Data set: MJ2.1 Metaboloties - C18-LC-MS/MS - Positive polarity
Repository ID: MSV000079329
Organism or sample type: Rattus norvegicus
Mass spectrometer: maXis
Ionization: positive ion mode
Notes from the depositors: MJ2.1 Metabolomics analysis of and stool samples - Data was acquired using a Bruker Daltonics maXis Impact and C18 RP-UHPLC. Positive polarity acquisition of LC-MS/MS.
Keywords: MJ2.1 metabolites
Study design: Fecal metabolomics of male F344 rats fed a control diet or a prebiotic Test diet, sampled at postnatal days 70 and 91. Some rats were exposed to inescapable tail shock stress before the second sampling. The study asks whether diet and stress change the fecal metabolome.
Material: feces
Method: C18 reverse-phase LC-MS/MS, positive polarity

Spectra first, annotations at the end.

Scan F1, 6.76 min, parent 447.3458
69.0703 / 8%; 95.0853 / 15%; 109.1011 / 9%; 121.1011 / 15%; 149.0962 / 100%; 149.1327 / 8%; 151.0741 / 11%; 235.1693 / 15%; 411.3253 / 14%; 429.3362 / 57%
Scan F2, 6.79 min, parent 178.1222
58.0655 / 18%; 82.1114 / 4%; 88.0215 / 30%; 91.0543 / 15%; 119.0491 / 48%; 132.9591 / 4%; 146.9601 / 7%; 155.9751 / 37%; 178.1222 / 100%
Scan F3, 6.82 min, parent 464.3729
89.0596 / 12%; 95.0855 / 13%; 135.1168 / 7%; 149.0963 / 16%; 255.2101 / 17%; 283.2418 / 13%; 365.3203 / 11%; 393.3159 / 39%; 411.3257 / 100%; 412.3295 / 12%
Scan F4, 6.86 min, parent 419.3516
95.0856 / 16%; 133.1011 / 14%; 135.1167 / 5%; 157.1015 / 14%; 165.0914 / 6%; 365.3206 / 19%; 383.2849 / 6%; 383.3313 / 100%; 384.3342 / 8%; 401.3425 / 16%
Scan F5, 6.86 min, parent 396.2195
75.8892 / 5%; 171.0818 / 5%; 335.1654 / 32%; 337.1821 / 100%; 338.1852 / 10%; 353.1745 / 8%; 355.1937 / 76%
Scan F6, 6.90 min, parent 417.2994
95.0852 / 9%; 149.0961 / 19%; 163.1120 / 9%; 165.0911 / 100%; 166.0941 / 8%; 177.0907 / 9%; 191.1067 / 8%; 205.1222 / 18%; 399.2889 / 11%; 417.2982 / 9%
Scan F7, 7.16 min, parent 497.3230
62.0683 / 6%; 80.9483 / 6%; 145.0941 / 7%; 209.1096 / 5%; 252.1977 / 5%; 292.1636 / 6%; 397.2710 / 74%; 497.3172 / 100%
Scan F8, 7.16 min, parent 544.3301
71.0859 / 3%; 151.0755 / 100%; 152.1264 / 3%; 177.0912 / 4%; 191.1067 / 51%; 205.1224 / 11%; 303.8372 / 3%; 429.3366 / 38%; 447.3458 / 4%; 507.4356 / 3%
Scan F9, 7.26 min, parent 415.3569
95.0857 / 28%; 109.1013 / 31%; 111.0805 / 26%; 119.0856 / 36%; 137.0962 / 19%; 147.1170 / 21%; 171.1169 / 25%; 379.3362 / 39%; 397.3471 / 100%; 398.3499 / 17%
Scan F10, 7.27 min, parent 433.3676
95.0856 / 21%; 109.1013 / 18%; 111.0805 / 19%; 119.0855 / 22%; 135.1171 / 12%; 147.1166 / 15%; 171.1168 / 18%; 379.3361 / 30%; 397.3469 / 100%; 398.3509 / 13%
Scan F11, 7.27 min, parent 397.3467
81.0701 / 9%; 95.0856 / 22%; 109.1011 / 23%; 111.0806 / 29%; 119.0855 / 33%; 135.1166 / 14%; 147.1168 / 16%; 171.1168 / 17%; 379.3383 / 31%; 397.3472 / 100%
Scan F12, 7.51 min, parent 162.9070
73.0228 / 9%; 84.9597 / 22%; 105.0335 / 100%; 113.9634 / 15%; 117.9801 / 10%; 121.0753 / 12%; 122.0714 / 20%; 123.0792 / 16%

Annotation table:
F1 (447.3458): The ion is C28H47O4+. Confidence 0.99.
Peak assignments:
429.3362 C28H45O3+
411.3253 C28H43O2+
235.1693 C15H23O2+
149.1327 C11H17+
149.0962 C10H13O+
121.1011 C9H13+
109.1011 C8H13+
95.0853 C7H11+
69.0703 C5H9+
F2 (178.1222): The ion is C11H16NO+.
Structure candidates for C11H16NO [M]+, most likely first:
trimethyl(phenacyl)azanium, C[N+](C)(C)CC(=O)c1ccccc1, p=23%
(3-formylphenyl)methyl-trimethylazanium, C[N+](C)(C)Cc1cccc(C=O)c1, p=18%
(2-formylphenyl)methyl-trimethylazanium, C[N+](C)(C)Cc1ccccc1C=O, p=17%
(4-formylphenyl)methyl-trimethylazanium, C[N+](C)(C)Cc1ccc(C=O)cc1, p=4%
other, p=38%
Peak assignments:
178.1222 precursor
119.0491 C8H7O+
91.0543 C7H7+
58.0655 C3H8N+
F3 (464.3729): C28H50NO4+; most likely C28H46O4 as [M+NH4]+. No structure assigned. Class: Steroids and steroid derivatives.
Peak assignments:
411.3257 C28H43O2+
393.3159 C28H41O+
365.3203 C27H41+
255.2101 C19H27+
149.0963 C10H13O+
135.1168 C10H15+
95.0855 C7H11+
F4 (419.3516): The ion is C27H47O3+. Class: Steroids and steroid derivatives.
Peak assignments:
401.3425 C27H45O2+
383.3313 C27H43O+
365.3206 C27H41+
165.0914 C10H13O2+
157.1015 C12H13+
135.1167 C10H15+
133.1011 C10H13+
95.0856 C7H11+
F5 (396.2195): No annotation.
F6 (417.2994): The ion is C26H41O4+. Class: Prenol lipids. Confidence 1.00.
Peak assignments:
417.2982 precursor
399.2889 C26H39O3+
205.1222 C13H17O2+
191.1067 C12H15O2+
177.0907 C11H13O2+
165.0911 C10H13O2+
163.1120 C11H15O+
149.0961 C10H13O+
95.0852 C7H11+
F7 (497.3230): Unassigned.
F8 (544.3301): C28H50NO7S+; most likely C28H46O7S as [M+NH4]+. No structure assigned. Class: Prenol lipids.
Structure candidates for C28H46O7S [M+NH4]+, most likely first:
Cc1c(OS(=O)(=O)O)cc2c(c1C)OC(C)(CCCC(C)CCCC(C)CCCC(C)C(=O)O)CC2 (in silico), p=20%
Cc1c(OS(=O)(=O)O)cc2c(c1C)OC(C)(CCCCC(C)CCC(C)CCCC(C)C(=O)O)CC2, p=3%
other, p=77%
Peak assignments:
205.1224 C13H17O2+
191.1067 C12H15O2+
151.0755 C9H11O2+
F9 (415.3569): C28H47O2+; most likely C28H46O2 as [M+H]+. No structure assigned.
Peak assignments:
397.3471 C28H45O+
379.3362 C28H43+
171.1169 C13H15+
147.1170 C11H15+
137.0962 C9H13O+
119.0856 C9H11+
111.0805 C7H11O+
109.1013 C8H13+
95.0857 C7H11+
F10 (433.3676): C28H49O3+; most likely C28H48O3 as [M+H]+. No structure assigned.
Peak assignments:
397.3469 C28H45O+
379.3361 C28H43+
171.1168 C13H15+
147.1166 C11H15+
135.1171 C10H15+
119.0855 C9H11+
111.0805 C7H11O+
109.1013 C8H13+
95.0856 C7H11+
F11 (397.3467): The ion is C28H45O+. Class: Steroids and steroid derivatives. Confidence 1.00.
Peak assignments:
397.3472 precursor
171.1168 C13H15+
147.1168 C11H15+
135.1166 C10H15+
119.0855 C9H11+
111.0806 C7H11O+
109.1011 C8H13+
95.0856 C7H11+
81.0701 C6H9+
F12 (162.9070): Not annotated.
